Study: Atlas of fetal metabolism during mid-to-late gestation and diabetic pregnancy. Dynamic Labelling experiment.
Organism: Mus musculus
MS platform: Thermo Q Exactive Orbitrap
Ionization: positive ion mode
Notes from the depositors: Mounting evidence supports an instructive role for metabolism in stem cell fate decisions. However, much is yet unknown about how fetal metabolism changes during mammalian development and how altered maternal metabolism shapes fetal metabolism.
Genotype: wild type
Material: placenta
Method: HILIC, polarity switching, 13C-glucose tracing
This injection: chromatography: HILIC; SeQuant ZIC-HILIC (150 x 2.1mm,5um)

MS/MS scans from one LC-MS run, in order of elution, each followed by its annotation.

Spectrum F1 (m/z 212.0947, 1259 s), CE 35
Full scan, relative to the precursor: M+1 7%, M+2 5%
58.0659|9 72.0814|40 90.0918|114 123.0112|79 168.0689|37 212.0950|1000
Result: Composition C7H18NO4S+; not identified further. Class: Organic sulfonic acids and derivatives.
Peaks: 212.0950 C7H18NO4S+ precursor; 168.0689 C5H14NO3S+ loss of C2H4O; 123.0112 C3H7O3S+ loss of C4H11NO; 90.0918 C4H12NO+; 72.0814 C4H10N+; 58.0659 C3H8N+

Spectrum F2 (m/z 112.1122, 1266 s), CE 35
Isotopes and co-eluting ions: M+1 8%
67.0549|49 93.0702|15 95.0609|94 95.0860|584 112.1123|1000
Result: Composition C7H14N+; not identified further.
Peaks: 112.1123 C7H14N+ precursor; 95.0860 C7H11+ loss of NH3; 67.0549 C5H7+ loss of C2H7N

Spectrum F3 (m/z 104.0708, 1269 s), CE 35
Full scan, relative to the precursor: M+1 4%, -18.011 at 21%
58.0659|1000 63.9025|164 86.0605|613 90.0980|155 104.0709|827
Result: Composition C4H10NO2+; not identified further.
Peaks: 104.0709 C4H10NO2+ precursor; 86.0605 C4H8NO+ loss of H2O; 58.0659 C3H8N+ loss of CH2O2

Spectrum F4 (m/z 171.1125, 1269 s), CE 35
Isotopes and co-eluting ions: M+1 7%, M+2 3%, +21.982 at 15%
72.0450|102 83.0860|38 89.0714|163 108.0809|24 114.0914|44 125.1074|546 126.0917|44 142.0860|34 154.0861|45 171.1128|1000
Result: Composition C8H15N2O2+; not identified further.
Peaks: 171.1128 C8H15N2O2+ precursor; 154.0861 C8H12NO2+ loss of NH3; 142.0860 C7H12NO2+ loss of CH3N; 126.0917 C7H12NO+ loss of CH3NO; 125.1074 C7H13N2+ loss of CH2O2; 114.0914 C6H12NO+ loss of C2H3NO; 108.0809 C7H10N+ loss of CH5NO2; 89.0714 C3H9N2O+ loss of C5H6O; 83.0860 C6H11+ loss of C2H4N2O2; 72.0450 C3H6NO+ loss of C5H9NO

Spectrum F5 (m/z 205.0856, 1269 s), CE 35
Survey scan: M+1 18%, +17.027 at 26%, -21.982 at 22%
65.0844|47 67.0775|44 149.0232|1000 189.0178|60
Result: Composition C12H13O3+; not identified further.
Chance of each structure for C12H14O4 [M+H-H2O]+: Monobutyl phthalate, CCCCOC(=O)c1ccccc1C(=O)O, p=0.11; none of these, p=0.89
Peaks: 149.0232 C8H5O3+ loss of C4H8

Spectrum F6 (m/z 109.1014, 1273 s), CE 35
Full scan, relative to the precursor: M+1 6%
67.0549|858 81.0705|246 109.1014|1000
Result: Composition C8H13+; not identified further.
Peaks: 109.1014 C8H13+ precursor; 81.0705 C6H9+ loss of C2H4; 67.0549 C5H7+ loss of C3H6

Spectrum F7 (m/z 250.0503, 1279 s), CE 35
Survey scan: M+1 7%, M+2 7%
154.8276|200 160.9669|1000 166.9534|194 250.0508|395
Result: Composition C7H17KNO4S+; not identified further. Another ion of the same compound would help confirm this.
Peaks: 250.0508 C7H17KNO4S+ precursor; 160.9669 C3H6KO3S+ loss of C4H11NO

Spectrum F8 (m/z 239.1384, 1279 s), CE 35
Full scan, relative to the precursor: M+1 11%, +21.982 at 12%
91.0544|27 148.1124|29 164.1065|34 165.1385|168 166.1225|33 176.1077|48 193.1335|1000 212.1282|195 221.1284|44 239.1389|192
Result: Composition C12H19N2O3+; not identified further. Class: Carboxylic acids and derivatives.
Chance of each structure for C12H18N2O3 [M+H]+: O=C(O)C1C2CNCC(C2)C2CCCC(=O)N21, p=0.04; 2-amino-6-(2-formyl-5-methylpyrrol-1-yl)hexanoic acid, Cc1ccc(C=O)n1CCCCC(N)C(=O)O (in silico), p=0.04; O=C(O)C1CC2(CN1)CC1(CCCC1)NC2=O, p=0.03; none of these, p=0.89
Peaks: 239.1389 C12H19N2O3+ precursor; 221.1284 C12H17N2O2+ loss of H2O; 212.1282 C11H18NO3+ loss of HCN; 193.1335 C11H17N2O+ loss of CH2O2; 176.1077 C11H14NO+ loss of CH5NO2; 165.1385 C10H17N2+ loss of C2H2O3

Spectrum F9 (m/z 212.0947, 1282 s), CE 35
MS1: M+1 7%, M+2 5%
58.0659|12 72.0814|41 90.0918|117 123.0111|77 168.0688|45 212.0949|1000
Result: Composition C7H18NO4S+; not identified further. Class: Organic sulfonic acids and derivatives.
Peaks: 212.0949 C7H18NO4S+ precursor; 168.0688 C5H14NO3S+ loss of C2H4O; 123.0111 C3H7O3S+ loss of C4H11NO; 90.0918 C4H12NO+; 72.0814 C4H10N+; 58.0659 C3H8N+

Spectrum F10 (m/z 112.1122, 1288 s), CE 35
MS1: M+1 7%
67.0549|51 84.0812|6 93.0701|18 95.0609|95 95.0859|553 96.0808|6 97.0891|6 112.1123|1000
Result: Composition C7H14N+; not identified further.
Peaks: 112.1123 C7H14N+ precursor; 95.0859 C7H11+ loss of NH3; 67.0549 C5H7+ loss of C2H7N

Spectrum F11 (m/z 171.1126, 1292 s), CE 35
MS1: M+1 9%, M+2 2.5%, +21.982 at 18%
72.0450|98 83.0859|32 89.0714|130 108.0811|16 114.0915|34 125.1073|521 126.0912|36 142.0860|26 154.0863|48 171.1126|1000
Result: Composition C8H15N2O2+; not identified further.
Peaks: 171.1126 C8H15N2O2+ precursor; 154.0863 C8H12NO2+ loss of NH3; 142.0860 C7H12NO2+ loss of CH3N; 126.0912 C7H12NO+ loss of CH3NO; 125.1073 C7H13N2+ loss of CH2O2; 114.0915 C6H12NO+ loss of C2H3NO; 89.0714 C3H9N2O+ loss of C5H6O; 83.0859 C6H11+ loss of C2H4N2O2; 72.0450 C3H6NO+ loss of C5H9NO

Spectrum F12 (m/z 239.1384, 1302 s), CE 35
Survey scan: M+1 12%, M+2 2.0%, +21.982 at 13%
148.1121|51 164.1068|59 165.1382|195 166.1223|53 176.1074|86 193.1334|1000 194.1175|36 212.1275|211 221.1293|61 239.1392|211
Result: Composition C12H19N2O3+; not identified further. Class: Carboxylic acids and derivatives.
Chance of each structure for C12H18N2O3 [M+H]+: O=C(O)C1C2CNCC(C2)C2CCCC(=O)N21, p=0.04; 2-amino-6-(2-formyl-5-methylpyrrol-1-yl)hexanoic acid, Cc1ccc(C=O)n1CCCCC(N)C(=O)O (in silico), p=0.04; O=C(O)C1CC2(CN1)CC1(CCCC1)NC2=O, p=0.03; none of these, p=0.89
Peaks: 239.1392 C12H19N2O3+ precursor; 221.1293 C12H17N2O2+ loss of H2O; 212.1275 C11H18NO3+ loss of HCN; 193.1334 C11H17N2O+ loss of CH2O2; 176.1074 C11H14NO+ loss of CH5NO2; 166.1223 C10H16NO+ loss of C2H3NO2; 165.1382 C10H17N2+ loss of C2H2O3; 164.1068 C10H14NO+ loss of C2H5NO2; 148.1121 C10H14N+ loss of C2H5NO3

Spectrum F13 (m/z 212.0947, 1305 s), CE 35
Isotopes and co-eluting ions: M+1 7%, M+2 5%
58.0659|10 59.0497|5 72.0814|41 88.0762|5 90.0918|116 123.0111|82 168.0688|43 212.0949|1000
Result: Composition C7H18NO4S+; not identified further. Class: Organic sulfonic acids and derivatives.
Peaks: 212.0949 C7H18NO4S+ precursor; 168.0688 C5H14NO3S+ loss of C2H4O; 123.0111 C3H7O3S+ loss of C4H11NO; 90.0918 C4H12NO+; 88.0762 C4H10NO+; 72.0814 C4H10N+; 59.0497 C3H7O+; 58.0659 C3H8N+

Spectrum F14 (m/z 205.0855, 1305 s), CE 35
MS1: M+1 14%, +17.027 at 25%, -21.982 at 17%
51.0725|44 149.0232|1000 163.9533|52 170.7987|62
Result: Composition C12H13O3+; not identified further.
Chance of each structure for C12H14O4 [M+H-H2O]+: Monobutyl phthalate, CCCCOC(=O)c1ccccc1C(=O)O, p=0.11; none of these, p=0.89
Peaks: 149.0232 C8H5O3+ loss of C4H8

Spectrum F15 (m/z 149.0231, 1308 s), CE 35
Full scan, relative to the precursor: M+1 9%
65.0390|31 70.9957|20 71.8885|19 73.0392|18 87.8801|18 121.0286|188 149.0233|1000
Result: Composition C8H5O3+; not identified further.
Peaks: 149.0233 C8H5O3+ precursor; 121.0286 C7H5O2+ loss of CO; 65.0390 C5H5+ loss of C3O3

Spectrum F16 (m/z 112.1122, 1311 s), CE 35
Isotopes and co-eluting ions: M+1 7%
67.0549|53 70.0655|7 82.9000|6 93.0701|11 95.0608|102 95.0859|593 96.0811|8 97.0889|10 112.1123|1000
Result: Composition C7H14N+; not identified further.
Peaks: 112.1123 C7H14N+ precursor; 95.0859 C7H11+ loss of NH3; 67.0549 C5H7+ loss of C2H7N

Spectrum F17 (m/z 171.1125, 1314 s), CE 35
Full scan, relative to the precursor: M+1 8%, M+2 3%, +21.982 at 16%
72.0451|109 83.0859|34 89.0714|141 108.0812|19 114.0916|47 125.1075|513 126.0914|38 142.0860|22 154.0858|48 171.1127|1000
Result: Composition C8H15N2O2+; not identified further.
Peaks: 171.1127 C8H15N2O2+ precursor; 154.0858 C8H12NO2+ loss of NH3; 142.0860 C7H12NO2+ loss of CH3N; 126.0914 C7H12NO+ loss of CH3NO; 125.1075 C7H13N2+ loss of CH2O2; 114.0916 C6H12NO+ loss of C2H3NO; 89.0714 C3H9N2O+ loss of C5H6O; 83.0859 C6H11+ loss of C2H4N2O2; 72.0451 C3H6NO+ loss of C5H9NO

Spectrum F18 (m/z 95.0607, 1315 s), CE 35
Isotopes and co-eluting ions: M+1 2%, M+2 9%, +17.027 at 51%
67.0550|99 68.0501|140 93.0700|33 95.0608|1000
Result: Ion C5H7N2+, likely [M+H]+ of C5H6N2; structure open.
Chance of each structure for C5H6N2 [M+H]+: 2-methylpyrazine, Cc1cnccn1, p=0.37; none of these, p=0.63
Peaks: 95.0608 C5H7N2+ precursor; 68.0501 C4H6N+ loss of HCN

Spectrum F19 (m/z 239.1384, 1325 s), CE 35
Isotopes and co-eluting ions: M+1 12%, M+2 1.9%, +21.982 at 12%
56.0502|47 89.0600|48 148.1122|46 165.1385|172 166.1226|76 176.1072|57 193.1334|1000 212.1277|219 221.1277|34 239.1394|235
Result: Composition C12H19N2O3+; not identified further. Class: Carboxylic acids and derivatives.
Chance of each structure for C12H18N2O3 [M+H]+: O=C(O)C1C2CNCC(C2)C2CCCC(=O)N21, p=0.04; 2-amino-6-(2-formyl-5-methylpyrrol-1-yl)hexanoic acid, Cc1ccc(C=O)n1CCCCC(N)C(=O)O (in silico), p=0.04; O=C(O)C1CC2(CN1)CC1(CCCC1)NC2=O, p=0.03; none of these, p=0.89
Peaks: 239.1394 C12H19N2O3+ precursor; 212.1277 C11H18NO3+ loss of HCN; 193.1334 C11H17N2O+ loss of CH2O2; 176.1072 C11H14NO+ loss of CH5NO2; 166.1226 C10H16NO+ loss of C2H3NO2; 165.1385 C10H17N2+ loss of C2H2O3; 148.1122 C10H14N+ loss of C2H5NO3; 56.0502 C3H6N+

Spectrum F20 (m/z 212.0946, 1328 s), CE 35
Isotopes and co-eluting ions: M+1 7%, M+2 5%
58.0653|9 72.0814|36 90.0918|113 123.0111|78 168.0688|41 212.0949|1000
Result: Composition C7H18NO4S+; not identified further. Class: Organic sulfonic acids and derivatives.
Peaks: 212.0949 C7H18NO4S+ precursor; 168.0688 C5H14NO3S+ loss of C2H4O; 123.0111 C3H7O3S+ loss of C4H11NO; 90.0918 C4H12NO+; 72.0814 C4H10N+; 58.0653 C3H8N+

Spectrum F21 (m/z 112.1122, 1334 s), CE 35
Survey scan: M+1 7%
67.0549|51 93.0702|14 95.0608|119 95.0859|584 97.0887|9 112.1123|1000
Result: Composition C7H14N+; not identified further.
Peaks: 112.1123 C7H14N+ precursor; 95.0859 C7H11+ loss of NH3; 67.0549 C5H7+ loss of C2H7N

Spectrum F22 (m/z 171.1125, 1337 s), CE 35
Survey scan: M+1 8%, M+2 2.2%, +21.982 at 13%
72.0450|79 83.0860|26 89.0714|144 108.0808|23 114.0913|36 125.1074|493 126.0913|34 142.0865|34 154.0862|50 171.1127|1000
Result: Composition C8H15N2O2+; not identified further.
Peaks: 171.1127 C8H15N2O2+ precursor; 154.0862 C8H12NO2+ loss of NH3; 142.0865 C7H12NO2+ loss of CH3N; 126.0913 C7H12NO+ loss of CH3NO; 125.1074 C7H13N2+ loss of CH2O2; 114.0913 C6H12NO+ loss of C2H3NO; 108.0808 C7H10N+ loss of CH5NO2; 89.0714 C3H9N2O+ loss of C5H6O; 83.0860 C6H11+ loss of C2H4N2O2; 72.0450 C3H6NO+ loss of C5H9NO

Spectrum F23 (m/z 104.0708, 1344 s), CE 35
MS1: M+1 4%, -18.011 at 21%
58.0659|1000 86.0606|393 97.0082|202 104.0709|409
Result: Composition C4H10NO2+; not identified further.
Chance of each structure for C4H9NO2 [M+H]+: 2-(dimethylamino)-2-hydroxyacetaldehyde, CN(C)C(O)C=O, p=0.24; none of these, p=0.76
Peaks: 104.0709 C4H10NO2+ precursor; 86.0606 C4H8NO+ loss of H2O; 58.0659 C3H8N+ loss of CH2O2

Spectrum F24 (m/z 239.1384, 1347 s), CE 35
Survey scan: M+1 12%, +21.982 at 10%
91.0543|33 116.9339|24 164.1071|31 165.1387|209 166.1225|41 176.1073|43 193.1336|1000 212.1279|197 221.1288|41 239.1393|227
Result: Composition C12H19N2O3+; not identified further. Class: Carboxylic acids and derivatives.
Chance of each structure for C12H18N2O3 [M+H]+: O=C(O)C1C2CNCC(C2)C2CCCC(=O)N21, p=0.04; 2-amino-6-(2-formyl-5-methylpyrrol-1-yl)hexanoic acid, Cc1ccc(C=O)n1CCCCC(N)C(=O)O (in silico), p=0.04; O=C(O)C1CC2(CN1)CC1(CCCC1)NC2=O, p=0.03; none of these, p=0.89
Peaks: 239.1393 C12H19N2O3+ precursor; 221.1288 C12H17N2O2+ loss of H2O; 212.1279 C11H18NO3+ loss of HCN; 193.1336 C11H17N2O+ loss of CH2O2; 176.1073 C11H14NO+ loss of CH5NO2; 166.1225 C10H16NO+ loss of C2H3NO2; 165.1387 C10H17N2+ loss of C2H2O3

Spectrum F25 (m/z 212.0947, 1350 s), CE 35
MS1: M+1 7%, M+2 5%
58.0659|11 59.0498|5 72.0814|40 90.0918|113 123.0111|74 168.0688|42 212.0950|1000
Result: Composition C7H18NO4S+; not identified further. Class: Organic sulfonic acids and derivatives.
Peaks: 212.0950 C7H18NO4S+ precursor; 168.0688 C5H14NO3S+ loss of C2H4O; 123.0111 C3H7O3S+ loss of C4H11NO; 90.0918 C4H12NO+; 72.0814 C4H10N+; 59.0498 C3H7O+; 58.0659 C3H8N+

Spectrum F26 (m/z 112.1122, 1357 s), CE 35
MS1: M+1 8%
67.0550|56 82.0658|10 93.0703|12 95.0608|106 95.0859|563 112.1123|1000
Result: Composition C7H14N+; not identified further.
Peaks: 112.1123 C7H14N+ precursor; 95.0859 C7H11+ loss of NH3; 67.0550 C5H7+ loss of C2H7N

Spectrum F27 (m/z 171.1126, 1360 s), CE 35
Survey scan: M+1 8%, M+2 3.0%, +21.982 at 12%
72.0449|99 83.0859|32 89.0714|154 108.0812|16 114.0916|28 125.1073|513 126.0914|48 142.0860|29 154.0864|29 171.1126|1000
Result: Composition C8H15N2O2+; not identified further.
Peaks: 171.1126 C8H15N2O2+ precursor; 154.0864 C8H12NO2+ loss of NH3; 142.0860 C7H12NO2+ loss of CH3N; 126.0914 C7H12NO+ loss of CH3NO; 125.1073 C7H13N2+ loss of CH2O2; 114.0916 C6H12NO+ loss of C2H3NO; 89.0714 C3H9N2O+ loss of C5H6O; 83.0859 C6H11+ loss of C2H4N2O2; 72.0449 C3H6NO+ loss of C5H9NO

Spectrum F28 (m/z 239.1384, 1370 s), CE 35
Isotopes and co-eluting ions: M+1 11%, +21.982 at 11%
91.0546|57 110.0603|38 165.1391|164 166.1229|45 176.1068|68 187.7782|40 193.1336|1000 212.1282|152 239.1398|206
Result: Composition C12H19N2O3+; not identified further. Class: Carboxylic acids and derivatives.
Chance of each structure for C12H18N2O3 [M+H]+: O=C(O)C1C2CNCC(C2)C2CCCC(=O)N21, p=0.04; 2-amino-6-(2-formyl-5-methylpyrrol-1-yl)hexanoic acid, Cc1ccc(C=O)n1CCCCC(N)C(=O)O (in silico), p=0.04; O=C(O)C1CC2(CN1)CC1(CCCC1)NC2=O, p=0.03; none of these, p=0.89
Peaks: 239.1398 C12H19N2O3+ precursor; 212.1282 C11H18NO3+ loss of HCN; 193.1336 C11H17N2O+ loss of CH2O2; 176.1068 C11H14NO+ loss of CH5NO2; 166.1229 C10H16NO+ loss of C2H3NO2; 165.1391 C10H17N2+ loss of C2H2O3; 91.0546 C7H7+

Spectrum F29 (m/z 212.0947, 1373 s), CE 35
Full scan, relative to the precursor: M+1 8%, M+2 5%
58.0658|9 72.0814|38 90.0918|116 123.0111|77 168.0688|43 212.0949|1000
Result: Composition C7H18NO4S+; not identified further. Class: Organic sulfonic acids and derivatives.
Peaks: 212.0949 C7H18NO4S+ precursor; 168.0688 C5H14NO3S+ loss of C2H4O; 123.0111 C3H7O3S+ loss of C4H11NO; 90.0918 C4H12NO+; 72.0814 C4H10N+; 58.0658 C3H8N+

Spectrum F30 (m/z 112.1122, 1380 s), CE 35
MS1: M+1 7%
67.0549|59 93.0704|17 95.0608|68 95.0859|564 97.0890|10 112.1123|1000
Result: Composition C7H14N+; not identified further.
Peaks: 112.1123 C7H14N+ precursor; 95.0859 C7H11+ loss of NH3; 67.0549 C5H7+ loss of C2H7N

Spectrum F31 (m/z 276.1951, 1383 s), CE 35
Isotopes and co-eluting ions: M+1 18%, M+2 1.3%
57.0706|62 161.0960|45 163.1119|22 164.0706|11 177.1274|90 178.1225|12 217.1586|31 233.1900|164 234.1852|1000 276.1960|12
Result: Composition C17H26NO2+; not identified further.
Peaks: 276.1960 C17H26NO2+ precursor; 234.1852 C15H24NO+ loss of C2H2O; 233.1900 C16H25O+ loss of HNCO; 177.1274 C12H17O+ loss of C5H9NO; 161.0960 C11H13O+; 57.0706 C4H9+

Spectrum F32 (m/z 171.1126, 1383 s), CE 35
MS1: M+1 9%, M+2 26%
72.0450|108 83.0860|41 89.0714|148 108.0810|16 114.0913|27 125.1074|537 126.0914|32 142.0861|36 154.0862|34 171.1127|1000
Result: Composition C8H15N2O2+; not identified further.
Peaks: 171.1127 C8H15N2O2+ precursor; 154.0862 C8H12NO2+ loss of NH3; 142.0861 C7H12NO2+ loss of CH3N; 126.0914 C7H12NO+ loss of CH3NO; 125.1074 C7H13N2+ loss of CH2O2; 114.0913 C6H12NO+ loss of C2H3NO; 89.0714 C3H9N2O+ loss of C5H6O; 83.0860 C6H11+ loss of C2H4N2O2; 72.0450 C3H6NO+ loss of C5H9NO

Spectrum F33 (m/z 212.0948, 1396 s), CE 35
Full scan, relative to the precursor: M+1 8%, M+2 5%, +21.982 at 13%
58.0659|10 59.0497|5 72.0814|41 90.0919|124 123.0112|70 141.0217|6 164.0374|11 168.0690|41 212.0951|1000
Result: Composition C7H18NO4S+; not identified further. Class: Organic sulfonic acids and derivatives.
Peaks: 212.0951 C7H18NO4S+ precursor; 168.0690 C5H14NO3S+ loss of C2H4O; 164.0374 C5H10NO3S+ loss of C2H8O; 141.0217 C3H9O4S+ loss of C4H9N; 123.0112 C3H7O3S+ loss of C4H11NO; 90.0919 C4H12NO+; 72.0814 C4H10N+; 59.0497 C3H7O+; 58.0659 C3H8N+

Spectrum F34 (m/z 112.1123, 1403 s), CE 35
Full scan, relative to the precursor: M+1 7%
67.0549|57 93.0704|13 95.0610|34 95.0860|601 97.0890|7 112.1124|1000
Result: Composition C7H14N+; not identified further.
Peaks: 112.1124 C7H14N+ precursor; 95.0860 C7H11+ loss of NH3; 67.0549 C5H7+ loss of C2H7N

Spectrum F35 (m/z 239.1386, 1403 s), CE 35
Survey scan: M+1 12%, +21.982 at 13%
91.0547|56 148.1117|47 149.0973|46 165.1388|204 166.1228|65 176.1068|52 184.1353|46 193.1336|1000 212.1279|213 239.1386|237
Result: Composition C12H19N2O3+; not identified further. Class: Carboxylic acids and derivatives.
Chance of each structure for C12H18N2O3 [M+H]+: O=C(O)C1C2CNCC(C2)C2CCCC(=O)N21, p=0.04; 2-amino-6-(2-formyl-5-methylpyrrol-1-yl)hexanoic acid, Cc1ccc(C=O)n1CCCCC(N)C(=O)O (in silico), p=0.04; O=C(O)C1CC2(CN1)CC1(CCCC1)NC2=O, p=0.03; none of these, p=0.89
Peaks: 239.1386 C12H19N2O3+ precursor; 212.1279 C11H18NO3+ loss of HCN; 193.1336 C11H17N2O+ loss of CH2O2; 176.1068 C11H14NO+ loss of CH5NO2; 166.1228 C10H16NO+ loss of C2H3NO2; 165.1388 C10H17N2+ loss of C2H2O3; 148.1117 C10H14N+ loss of C2H5NO3; 91.0547 C7H7+

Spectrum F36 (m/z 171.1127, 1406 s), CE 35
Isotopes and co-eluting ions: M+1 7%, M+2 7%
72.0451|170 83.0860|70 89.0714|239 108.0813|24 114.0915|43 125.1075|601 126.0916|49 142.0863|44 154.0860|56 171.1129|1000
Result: Composition C8H15N2O2+; not identified further.
Peaks: 171.1129 C8H15N2O2+ precursor; 154.0860 C8H12NO2+ loss of NH3; 142.0863 C7H12NO2+ loss of CH3N; 126.0916 C7H12NO+ loss of CH3NO; 125.1075 C7H13N2+ loss of CH2O2; 114.0915 C6H12NO+ loss of C2H3NO; 89.0714 C3H9N2O+ loss of C5H6O; 83.0860 C6H11+ loss of C2H4N2O2; 72.0451 C3H6NO+ loss of C5H9NO

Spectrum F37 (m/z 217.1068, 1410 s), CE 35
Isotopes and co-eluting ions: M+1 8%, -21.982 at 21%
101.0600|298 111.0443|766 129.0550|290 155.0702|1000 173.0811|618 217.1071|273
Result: Tentative composition C10H17O5+.
Chance of each structure for C10H16O5 [M+H]+: Lactone G (AA-DEG), O=C1CCCCC(=O)OCCOCCO1, p=0.10; none of these, p=0.90
Peaks: 217.1071 C10H17O5+ precursor; 173.0811 C8H13O4+ loss of C2H4O; 155.0702 C8H11O3+ loss of C2H6O2; 129.0550 C6H9O3+ loss of C4H8O2; 111.0443 C6H7O2+; 101.0600 C5H9O2+

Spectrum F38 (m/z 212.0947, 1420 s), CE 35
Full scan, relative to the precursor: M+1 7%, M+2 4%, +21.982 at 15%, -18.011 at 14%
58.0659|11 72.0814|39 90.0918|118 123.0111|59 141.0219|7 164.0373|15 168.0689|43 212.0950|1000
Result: Composition C7H18NO4S+; not identified further. Class: Organic sulfonic acids and derivatives.
Peaks: 212.0950 C7H18NO4S+ precursor; 168.0689 C5H14NO3S+ loss of C2H4O; 164.0373 C5H10NO3S+ loss of C2H8O; 141.0219 C3H9O4S+ loss of C4H9N; 123.0111 C3H7O3S+ loss of C4H11NO; 90.0918 C4H12NO+; 72.0814 C4H10N+; 58.0659 C3H8N+
